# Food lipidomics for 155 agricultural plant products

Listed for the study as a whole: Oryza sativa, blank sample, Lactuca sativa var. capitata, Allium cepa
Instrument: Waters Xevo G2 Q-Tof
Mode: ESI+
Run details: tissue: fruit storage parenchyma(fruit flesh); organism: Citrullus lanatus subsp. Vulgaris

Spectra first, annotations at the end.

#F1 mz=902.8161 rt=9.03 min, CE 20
603.533 100 C39H71O4+
605.549 27 C39H73O4+
604.537 26
601.519 12 C39H69O4+
902.826 11 C57H108NO6+ precursor
604.512 7
606.559 5
602.520 4
265.260 4
#F2 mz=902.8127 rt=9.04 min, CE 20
603.533 100 C39H71O4+
604.538 42
605.555 35 C39H73O4+
601.517 24 C39H69O4+
902.809 19 C57H108NO6+ precursor
605.534 14
606.567 7
602.517 7 C38H68NO4+
265.251 4 C18H33O+
630.537 4
#F3 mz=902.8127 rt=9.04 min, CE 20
603.534 100 C39H71O4+
605.560 41
604.545 30
601.520 27 C39H69O4+
604.512 21
606.544 12 C38H72NO4+
602.533 9 C35H72NO6+
602.508 8 C38H68NO4+
593.566 6
607.557 6
603.484 6
265.246 5
602.563 5
107.087 4 C8H11+
#F4 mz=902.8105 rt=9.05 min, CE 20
603.534 100 C39H71O4+
604.534 22 C38H70NO4+
605.538 22
603.500 18 C38H67O5+
601.521 17 C39H69O4+
605.564 14
604.554 11 C35H74NO6+
605.511 7 C38H69O5+
902.798 7
602.513 6 C38H68NO4+
606.524 5
109.103 4 C8H13+
341.167 4
606.557 3
#F5 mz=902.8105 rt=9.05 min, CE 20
603.527 100
604.539 54
603.556 41 C36H75O6+
605.556 39 C39H73O4+
603.504 31 C38H67O5+
601.522 25 C39H69O4+
602.529 22
205.197 13 C15H25+
606.556 13
605.514 11 C38H69O5+
601.504 9
265.253 7 C18H33O+
604.491 6 C37H66NO5+
247.242 5 C18H31+
#F6 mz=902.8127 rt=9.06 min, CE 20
603.531 100 C39H71O4+
605.550 54 C39H73O4+
601.498 41
601.524 37 C39H69O4+
604.516 25
902.809 21 C57H108NO6+ precursor
604.549 19 C35H74NO6+
602.518 16 C38H68NO4+
606.559 9
601.554 7 C40H73O3+
151.149 5 C11H19+
443.441 5
631.589 5 C38H79O6+
137.131 5
#F7 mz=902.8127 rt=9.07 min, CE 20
603.534 100 C39H71O4+
605.533 46
601.526 31
431.303 20
605.570 19
604.536 18
604.561 11 C39H74NO3+
602.502 10
111.078 10
602.548 10 C39H72NO3+
606.543 10 C38H72NO4+
265.250 7 C18H33O+
606.570 6
267.269 5 C18H35O+
#F8 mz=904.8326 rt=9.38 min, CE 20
605.546 100 C39H73O4+
603.531 38 C39H71O4+
606.550 33
604.531 21 C38H70NO4+
904.841 16 C57H110NO6+ precursor
604.555 13 C35H74NO6+
603.566 11 C40H75O3+
606.581 7 C39H76NO3+
607.556 6
265.257 4
265.269 4
606.501 4
603.491 4
109.101 3
#F9 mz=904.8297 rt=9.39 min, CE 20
605.551 100 C39H73O4+
603.535 52 C39H71O4+
606.550 40 C38H72NO4+
604.552 13 C35H74NO6+
247.240 11 C18H31+
904.842 10 C57H110NO6+ precursor
604.512 5
109.095 4
607.549 4
#F10 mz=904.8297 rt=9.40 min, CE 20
605.544 100 C39H73O4+
603.529 61 C39H71O4+
606.547 55 C38H72NO4+
604.546 23 C35H74NO6+
607.538 11
210.158 7
123.117 4 C9H15+
631.524 4
603.900 3
604.500 3
293.291 3

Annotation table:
F1 (902.8161): The ion is C57H108NO6+. Likely class: Glycerolipids.
F2 (902.8127): triacylglycerol; TG 54:3; C57H104O6; [M+NH4]+.
F3 (902.8127): Level 3: TG 54:3 | C57H104O6 | [M+NH4]+.
F4 (902.8105): The ion is C57H108NO6+. Likely class: Glycerolipids.
F5 (902.8105): The ion is C57H108NO6+. Likely class: Glycerolipids. (p = 0.95)
F6 (902.8127): [M+NH4]+ of TG 54:3, C57H104O6 (rule-based lipid annotation).
F7 (902.8127): The ion is C57H108NO6+. Likely class: Glycerolipids. (p = 0.96)
F8 (904.8326): The ion is C57H110NO6+. Likely class: Glycerolipids.
F9 (904.8297): The ion is C57H110NO6+. Likely class: Glycerolipids. (p = 1.00)
F10 (904.8297): The ion is C57H110NO6+. Likely class: Glycerolipids. (p = 1.00)
